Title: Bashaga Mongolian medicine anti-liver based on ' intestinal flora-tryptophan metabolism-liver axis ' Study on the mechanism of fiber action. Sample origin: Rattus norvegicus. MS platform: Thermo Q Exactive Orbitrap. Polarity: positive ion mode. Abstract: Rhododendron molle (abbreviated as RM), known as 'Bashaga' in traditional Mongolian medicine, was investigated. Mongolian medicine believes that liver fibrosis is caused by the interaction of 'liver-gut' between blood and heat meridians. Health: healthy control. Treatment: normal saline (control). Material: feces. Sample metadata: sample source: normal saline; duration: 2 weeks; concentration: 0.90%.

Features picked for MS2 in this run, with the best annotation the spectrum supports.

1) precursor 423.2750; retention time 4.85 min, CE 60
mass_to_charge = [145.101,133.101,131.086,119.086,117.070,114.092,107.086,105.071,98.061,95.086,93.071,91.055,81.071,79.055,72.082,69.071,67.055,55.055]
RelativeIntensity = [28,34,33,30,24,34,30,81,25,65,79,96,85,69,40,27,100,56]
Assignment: Ion formula C24H39O6+; adduct and structure open.
Annotated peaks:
  55.055 C4H7+
  67.055 C5H7+
  69.071 C5H9+
  79.055 C6H7+
  81.071 C6H9+
  91.055 C7H7+
  93.071 C7H9+
  95.086 C7H11+
  105.071 C8H9+
  107.086 C8H11+
  117.070 C9H9+
  119.086 C9H11+
  131.086 C10H11+
  133.101 C10H13+
  145.101 C11H13+

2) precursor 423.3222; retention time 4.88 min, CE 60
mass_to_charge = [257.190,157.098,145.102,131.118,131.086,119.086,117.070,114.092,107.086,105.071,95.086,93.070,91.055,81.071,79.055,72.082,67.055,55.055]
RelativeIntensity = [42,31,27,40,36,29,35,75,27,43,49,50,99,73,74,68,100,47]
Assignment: Ion formula probably C24H43N2O4+.
Annotated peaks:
  55.055 C4H7+
  67.055 C5H7+
  72.082 C4H10N+
  79.055 C6H7+
  81.071 C6H9+
  91.055 C7H7+
  93.070 C7H9+
  95.086 C7H11+
  105.071 C8H9+
  107.086 C8H11+
  114.092 C6H12NO+
  117.070 C9H9+
  119.086 C9H11+
  131.086 C10H11+
  131.118 C6H15N2O+
  145.102 C11H13+
  157.098 C7H13N2O2+

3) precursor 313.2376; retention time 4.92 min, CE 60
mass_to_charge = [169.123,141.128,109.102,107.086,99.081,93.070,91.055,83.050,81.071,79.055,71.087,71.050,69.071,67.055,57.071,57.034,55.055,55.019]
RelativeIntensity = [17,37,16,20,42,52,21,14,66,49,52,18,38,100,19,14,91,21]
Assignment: Ion formula C18H33O4+; adduct and structure open.
Annotated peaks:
  55.019 C3H3O+
  55.055 C4H7+
  57.034 C3H5O+
  57.071 C4H9+
  67.055 C5H7+
  69.071 C5H9+
  71.050 C4H7O+
  71.087 C5H11+
  79.055 C6H7+
  81.071 C6H9+
  83.050 C5H7O+
  91.055 C7H7+
  93.070 C7H9+
  99.081 C6H11O+
  107.086 C8H11+
  109.102 C8H13+
  141.128 C9H17O+
  169.123 C10H17O2+

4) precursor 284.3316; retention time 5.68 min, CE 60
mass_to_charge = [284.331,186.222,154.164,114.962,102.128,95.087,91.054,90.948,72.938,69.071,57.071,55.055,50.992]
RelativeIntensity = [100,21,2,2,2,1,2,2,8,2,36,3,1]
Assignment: Ion formula C19H42N+; adduct and structure open. Likely class: Organonitrogen compounds.
Annotated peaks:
  55.055 C4H7+
  57.071 C4H9+
  69.071 C5H9+
  102.128 C6H16N+
  186.222 C12H28N+
  284.331 precursor

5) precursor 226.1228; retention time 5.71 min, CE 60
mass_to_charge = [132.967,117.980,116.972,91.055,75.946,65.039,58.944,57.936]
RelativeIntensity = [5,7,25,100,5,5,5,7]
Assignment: Ion formula C15H16NO+; adduct and structure open. Likely class: Benzene and substituted derivatives.
Annotated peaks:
  65.039 C5H5+
  91.055 C7H7+

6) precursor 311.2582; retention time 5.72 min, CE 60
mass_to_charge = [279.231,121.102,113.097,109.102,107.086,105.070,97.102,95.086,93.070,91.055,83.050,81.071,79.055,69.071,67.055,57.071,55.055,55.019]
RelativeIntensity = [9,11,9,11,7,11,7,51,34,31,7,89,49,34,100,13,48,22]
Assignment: Ion formula C19H35O3+; adduct and structure open.
Annotated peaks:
  55.019 C3H3O+
  55.055 C4H7+
  57.071 C4H9+
  67.055 C5H7+
  69.071 C5H9+
  79.055 C6H7+
  81.071 C6H9+
  83.050 C5H7O+
  91.055 C7H7+
  93.070 C7H9+
  95.086 C7H11+
  97.102 C7H13+
  105.070 C8H9+
  107.086 C8H11+
  109.102 C8H13+
  113.097 C7H13O+
  121.102 C9H13+

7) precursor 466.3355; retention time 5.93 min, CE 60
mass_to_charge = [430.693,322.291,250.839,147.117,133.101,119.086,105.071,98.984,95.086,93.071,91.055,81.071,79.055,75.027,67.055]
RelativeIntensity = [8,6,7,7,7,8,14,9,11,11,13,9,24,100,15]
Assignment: Ion formula C27H48NO3S+; adduct and structure open. Likely class: Steroids and steroid derivatives.
Annotated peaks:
  67.055 C5H7+
  75.027 C3H7S+
  79.055 C6H7+
  81.071 C6H9+
  91.055 C7H7+
  93.071 C7H9+
  95.086 C7H11+
  105.071 C8H9+
  119.086 C9H11+
  133.101 C10H13+
  147.117 C11H15+

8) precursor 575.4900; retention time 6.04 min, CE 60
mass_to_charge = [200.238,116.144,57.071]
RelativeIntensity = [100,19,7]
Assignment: No annotation.

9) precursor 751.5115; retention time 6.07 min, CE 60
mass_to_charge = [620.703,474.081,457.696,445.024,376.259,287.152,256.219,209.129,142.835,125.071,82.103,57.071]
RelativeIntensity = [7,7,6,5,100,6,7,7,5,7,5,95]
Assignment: Unassigned.

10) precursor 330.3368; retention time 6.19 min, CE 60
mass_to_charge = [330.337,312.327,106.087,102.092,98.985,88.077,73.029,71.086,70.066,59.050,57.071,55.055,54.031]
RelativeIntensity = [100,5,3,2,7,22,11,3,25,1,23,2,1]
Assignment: Ion formula C20H44NO2+; adduct and structure open.
Annotated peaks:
  55.055 C4H7+
  57.071 C4H9+
  59.050 C3H7O+
  71.086 C5H11+
  73.029 C3H5O2+
  312.327 C20H42NO+
  330.337 precursor

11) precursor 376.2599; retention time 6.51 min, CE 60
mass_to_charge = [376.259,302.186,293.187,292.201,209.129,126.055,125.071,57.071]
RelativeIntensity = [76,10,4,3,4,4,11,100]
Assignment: Unassigned.

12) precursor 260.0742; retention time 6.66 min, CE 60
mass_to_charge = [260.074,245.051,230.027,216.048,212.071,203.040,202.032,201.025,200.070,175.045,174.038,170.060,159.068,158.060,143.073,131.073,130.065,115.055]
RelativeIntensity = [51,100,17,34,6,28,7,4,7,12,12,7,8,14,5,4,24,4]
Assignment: Unassigned.

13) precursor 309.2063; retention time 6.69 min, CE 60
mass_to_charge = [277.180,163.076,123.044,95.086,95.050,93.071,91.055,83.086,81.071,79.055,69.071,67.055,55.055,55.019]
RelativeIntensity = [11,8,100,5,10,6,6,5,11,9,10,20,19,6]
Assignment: Ion C18H29O4+, likely [M+H]+ of C18H28O4; structure open.
Annotated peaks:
  55.019 C3H3O+
  55.055 C4H7+
  67.055 C5H7+
  69.071 C5H9+
  79.055 C6H7+
  81.071 C6H9+
  83.086 C6H11+
  91.055 C7H7+
  93.071 C7H9+
  95.050 C6H7O+
  95.086 C7H11+
  123.044 C7H7O2+
  163.076 C10H11O2+
Ranked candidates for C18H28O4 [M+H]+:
  COC(=O)CCCCCCCCCCc1cc(O)cc(O)c1 (in silico) 0.16
  not listed 0.84

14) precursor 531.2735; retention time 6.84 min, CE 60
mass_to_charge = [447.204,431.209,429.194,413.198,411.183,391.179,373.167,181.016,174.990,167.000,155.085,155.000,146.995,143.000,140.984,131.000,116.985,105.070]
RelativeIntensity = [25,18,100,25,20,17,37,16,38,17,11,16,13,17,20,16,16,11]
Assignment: Unassigned.

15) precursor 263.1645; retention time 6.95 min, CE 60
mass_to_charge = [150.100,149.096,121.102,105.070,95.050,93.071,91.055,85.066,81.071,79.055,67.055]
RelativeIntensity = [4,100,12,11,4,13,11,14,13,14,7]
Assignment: Ion C16H23O3+, likely [M+H]+ of C16H22O3; structure open.
Annotated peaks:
  67.055 C5H7+
  79.055 C6H7+
  81.071 C6H9+
  85.066 C5H9O+
  91.055 C7H7+
  93.071 C7H9+
  105.070 C8H9+
  121.102 C9H13+
  149.096 C10H13O+

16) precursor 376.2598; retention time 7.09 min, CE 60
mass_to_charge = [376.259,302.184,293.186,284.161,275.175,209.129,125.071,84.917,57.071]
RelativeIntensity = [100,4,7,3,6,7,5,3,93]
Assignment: Unknown.

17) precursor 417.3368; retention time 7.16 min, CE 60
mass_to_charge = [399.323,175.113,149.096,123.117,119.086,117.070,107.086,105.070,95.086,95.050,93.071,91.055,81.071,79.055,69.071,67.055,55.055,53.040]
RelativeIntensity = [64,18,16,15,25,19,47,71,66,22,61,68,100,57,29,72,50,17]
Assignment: Ion formula C27H45O3+; adduct and structure open. Likely class: Steroids and steroid derivatives.
Annotated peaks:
  53.040 C4H5+
  55.055 C4H7+
  67.055 C5H7+
  69.071 C5H9+
  79.055 C6H7+
  81.071 C6H9+
  91.055 C7H7+
  93.071 C7H9+
  95.050 C6H7O+
  95.086 C7H11+
  105.070 C8H9+
  107.086 C8H11+
  117.070 C9H9+
  119.086 C9H11+
  123.117 C9H15+
  175.113 C12H15O+

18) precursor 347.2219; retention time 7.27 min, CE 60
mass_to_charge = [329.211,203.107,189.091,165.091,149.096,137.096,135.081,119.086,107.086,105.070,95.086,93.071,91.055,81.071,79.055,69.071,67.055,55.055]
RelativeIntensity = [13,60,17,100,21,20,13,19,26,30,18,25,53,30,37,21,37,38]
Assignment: Ion formula C21H31O4+; adduct and structure open.
Annotated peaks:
  55.055 C4H7+
  67.055 C5H7+
  69.071 C5H9+
  79.055 C6H7+
  81.071 C6H9+
  91.055 C7H7+
  93.071 C7H9+
  95.086 C7H11+
  105.070 C8H9+
  107.086 C8H11+
  119.086 C9H11+
  135.081 C9H11O+
  137.096 C9H13O+
  149.096 C10H13O+
  165.091 C10H13O2+
Ranked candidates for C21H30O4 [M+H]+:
  CC(=O)Oc1c(C)c(C)c2c(c1C)CCC(C)(CCCC1(C)CO1)O2 0.09
  Cc1c(C)c2c(c(C)c1O)C=CC(C)(CCCC(C)CCC(=O)O)O2 (in silico) 0.07
  not listed 0.84

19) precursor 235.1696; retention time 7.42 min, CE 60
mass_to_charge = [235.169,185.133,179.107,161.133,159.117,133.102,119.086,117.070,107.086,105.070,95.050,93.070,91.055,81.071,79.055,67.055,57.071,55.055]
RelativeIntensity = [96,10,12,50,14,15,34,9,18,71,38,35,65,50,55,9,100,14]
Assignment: Ion formula C15H23O2+; adduct and structure open.
Annotated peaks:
  55.055 C4H7+
  57.071 C4H9+
  67.055 C5H7+
  79.055 C6H7+
  81.071 C6H9+
  91.055 C7H7+
  93.070 C7H9+
  95.050 C6H7O+
  105.070 C8H9+
  107.086 C8H11+
  117.070 C9H9+
  119.086 C9H11+
  133.102 C10H13+
  159.117 C12H15+
  161.133 C12H17+
  179.107 C11H15O2+
  185.133 C14H17+
  235.169 precursor

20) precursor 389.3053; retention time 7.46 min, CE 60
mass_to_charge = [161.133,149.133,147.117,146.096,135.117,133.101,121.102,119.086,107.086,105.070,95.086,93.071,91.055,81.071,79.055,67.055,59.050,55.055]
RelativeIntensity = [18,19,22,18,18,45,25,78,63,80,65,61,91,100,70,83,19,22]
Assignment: Ion formula C25H41O3+; adduct and structure open.
Annotated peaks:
  55.055 C4H7+
  59.050 C3H7O+
  67.055 C5H7+
  79.055 C6H7+
  81.071 C6H9+
  91.055 C7H7+
  93.071 C7H9+
  95.086 C7H11+
  105.070 C8H9+
  107.086 C8H11+
  119.086 C9H11+
  121.102 C9H13+
  133.101 C10H13+
  135.117 C10H15+
  147.117 C11H15+
  149.133 C11H17+
  161.133 C12H17+

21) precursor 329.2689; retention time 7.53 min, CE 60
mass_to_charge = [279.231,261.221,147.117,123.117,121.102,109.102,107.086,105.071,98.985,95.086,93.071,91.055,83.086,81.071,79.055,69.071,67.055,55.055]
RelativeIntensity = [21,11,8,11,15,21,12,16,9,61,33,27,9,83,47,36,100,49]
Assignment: Ion C19H37O4+, likely [M+H]+ of C19H36O4; structure open.
Annotated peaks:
  55.055 C4H7+
  67.055 C5H7+
  69.071 C5H9+
  79.055 C6H7+
  81.071 C6H9+
  83.086 C6H11+
  91.055 C7H7+
  93.071 C7H9+
  95.086 C7H11+
  105.071 C8H9+
  107.086 C8H11+
  109.102 C8H13+
  121.102 C9H13+
  123.117 C9H15+
  147.117 C11H15+

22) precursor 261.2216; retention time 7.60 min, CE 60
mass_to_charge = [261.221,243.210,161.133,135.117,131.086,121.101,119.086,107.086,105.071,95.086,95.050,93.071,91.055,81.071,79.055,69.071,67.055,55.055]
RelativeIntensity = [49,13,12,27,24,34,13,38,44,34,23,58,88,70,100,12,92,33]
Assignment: Ion formula C18H29O+; adduct and structure open. May be an in-source fragment.
Annotated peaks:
  55.055 C4H7+
  67.055 C5H7+
  69.071 C5H9+
  79.055 C6H7+
  81.071 C6H9+
  91.055 C7H7+
  93.071 C7H9+
  95.050 C6H7O+
  95.086 C7H11+
  105.071 C8H9+
  107.086 C8H11+
  119.086 C9H11+
  121.101 C9H13+
  131.086 C10H11+
  135.117 C10H15+
  161.133 C12H17+
  261.221 precursor

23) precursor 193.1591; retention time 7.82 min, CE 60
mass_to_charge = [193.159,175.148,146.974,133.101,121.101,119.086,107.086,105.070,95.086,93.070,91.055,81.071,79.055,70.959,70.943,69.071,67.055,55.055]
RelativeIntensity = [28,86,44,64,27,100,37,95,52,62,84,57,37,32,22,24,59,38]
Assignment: Ion formula C13H21O+; adduct and structure open.
Annotated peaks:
  55.055 C4H7+
  67.055 C5H7+
  69.071 C5H9+
  79.055 C6H7+
  81.071 C6H9+
  91.055 C7H7+
  93.070 C7H9+
  95.086 C7H11+
  105.070 C8H9+
  107.086 C8H11+
  119.086 C9H11+
  121.101 C9H13+
  133.101 C10H13+
  193.159 precursor

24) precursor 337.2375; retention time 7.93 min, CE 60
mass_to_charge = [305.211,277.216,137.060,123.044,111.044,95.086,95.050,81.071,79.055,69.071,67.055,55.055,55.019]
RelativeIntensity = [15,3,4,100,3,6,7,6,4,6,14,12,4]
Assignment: Ion C20H33O4+, likely [M+H]+ of C20H32O4; structure open.
Annotated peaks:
  55.055 C4H7+
  67.055 C5H7+
  69.071 C5H9+
  79.055 C6H7+
  81.071 C6H9+
  95.050 C6H7O+
  95.086 C7H11+
  123.044 C7H7O2+
Ranked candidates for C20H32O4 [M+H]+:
  COC(=O)CCCCCCCCCCCCc1cc(O)cc(O)c1 (in silico) 0.12
  not listed 0.88

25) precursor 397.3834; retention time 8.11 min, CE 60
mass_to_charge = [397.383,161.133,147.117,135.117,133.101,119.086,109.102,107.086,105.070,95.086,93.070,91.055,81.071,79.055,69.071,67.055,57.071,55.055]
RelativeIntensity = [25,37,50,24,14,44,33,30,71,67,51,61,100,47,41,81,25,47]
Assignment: Ion formula C29H49+; adduct and structure open. Likely class: Steroids and steroid derivatives.
Annotated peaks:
  55.055 C4H7+
  57.071 C4H9+
  67.055 C5H7+
  69.071 C5H9+
  79.055 C6H7+
  81.071 C6H9+
  91.055 C7H7+
  93.070 C7H9+
  95.086 C7H11+
  105.070 C8H9+
  107.086 C8H11+
  109.102 C8H13+
  119.086 C9H11+
  133.101 C10H13+
  135.117 C10H15+
  147.117 C11H15+
  161.133 C12H17+
  397.383 precursor

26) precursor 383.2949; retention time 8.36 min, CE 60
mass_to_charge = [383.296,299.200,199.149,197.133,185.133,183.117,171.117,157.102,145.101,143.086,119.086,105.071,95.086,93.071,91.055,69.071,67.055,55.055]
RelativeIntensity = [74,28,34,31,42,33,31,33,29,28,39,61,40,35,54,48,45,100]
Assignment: Ion formula C26H39O2+; adduct and structure open. Likely class: Steroids and steroid derivatives.
Annotated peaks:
  55.055 C4H7+
  67.055 C5H7+
  69.071 C5H9+
  91.055 C7H7+
  93.071 C7H9+
  95.086 C7H11+
  105.071 C8H9+
  119.086 C9H11+
  143.086 C11H11+
  145.101 C11H13+
  157.102 C12H13+
  183.117 C14H15+
  185.133 C14H17+
  199.149 C15H19+
  383.296 precursor
Ranked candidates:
  CC(CCC(=O)O)C1CC=C2C3=C(CCC21C)C1(C)CCC(O)C(C)(C)C1CC3 as [M+H-H2O]+ 0.26
  CC=C1C(O)C2C(CCC3(C)C(C(C)CCC(=O)O)CCC23)C2(C)CCC(O)CC12 as [M+H-2H2O]+ 0.04
  not listed 0.70

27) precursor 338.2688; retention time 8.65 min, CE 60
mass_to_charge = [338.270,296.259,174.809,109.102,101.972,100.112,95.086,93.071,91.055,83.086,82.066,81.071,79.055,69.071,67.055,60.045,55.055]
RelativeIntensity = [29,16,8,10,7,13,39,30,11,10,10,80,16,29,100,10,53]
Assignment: Ion formula C20H36NO3+; adduct and structure open.
Annotated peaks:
  55.055 C4H7+
  60.045 C2H6NO+
  67.055 C5H7+
  69.071 C5H9+
  79.055 C6H7+
  81.071 C6H9+
  82.066 C5H8N+
  83.086 C6H11+
  91.055 C7H7+
  93.071 C7H9+
  95.086 C7H11+
  100.112 C6H14N+
  109.102 C8H13+
  296.259 C18H34NO2+
  338.270 precursor
Ranked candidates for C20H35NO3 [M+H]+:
  2-acetamidooctadeca-9,12-dienoic acid, CCCCCC=CCC=CCCCCCCC(NC(C)=O)C(=O)O 0.33
  [(2S,3R,11E)-2-acetamidohexadeca-11,15-dien-3-yl] acetate, C=CCCC=CCCCCCCCC(OC(C)=O)C(C)NC(C)=O 0.10
  not listed 0.57

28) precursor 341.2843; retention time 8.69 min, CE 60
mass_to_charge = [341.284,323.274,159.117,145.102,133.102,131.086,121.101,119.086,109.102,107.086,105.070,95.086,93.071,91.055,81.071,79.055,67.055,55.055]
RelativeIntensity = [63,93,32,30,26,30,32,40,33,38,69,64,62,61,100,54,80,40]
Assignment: Ion formula C24H37O+; adduct and structure open.
Annotated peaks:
  55.055 C4H7+
  67.055 C5H7+
  79.055 C6H7+
  81.071 C6H9+
  91.055 C7H7+
  93.071 C7H9+
  95.086 C7H11+
  105.070 C8H9+
  107.086 C8H11+
  109.102 C8H13+
  119.086 C9H11+
  121.101 C9H13+
  131.086 C10H11+
  133.102 C10H13+
  145.102 C11H13+
  159.117 C12H15+
  341.284 precursor

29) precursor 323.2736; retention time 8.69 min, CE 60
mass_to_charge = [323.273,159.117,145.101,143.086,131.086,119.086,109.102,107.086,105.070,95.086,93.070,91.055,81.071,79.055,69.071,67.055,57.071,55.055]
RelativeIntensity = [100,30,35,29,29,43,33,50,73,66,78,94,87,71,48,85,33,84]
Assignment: Ion formula C24H35+; adduct and structure open. This ion alone may not settle the call.
Annotated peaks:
  55.055 C4H7+
  57.071 C4H9+
  67.055 C5H7+
  69.071 C5H9+
  79.055 C6H7+
  81.071 C6H9+
  91.055 C7H7+
  93.070 C7H9+
  95.086 C7H11+
  105.070 C8H9+
  107.086 C8H11+
  109.102 C8H13+
  119.086 C9H11+
  131.086 C10H11+
  143.086 C11H11+
  145.101 C11H13+
  159.117 C12H15+
  323.273 precursor
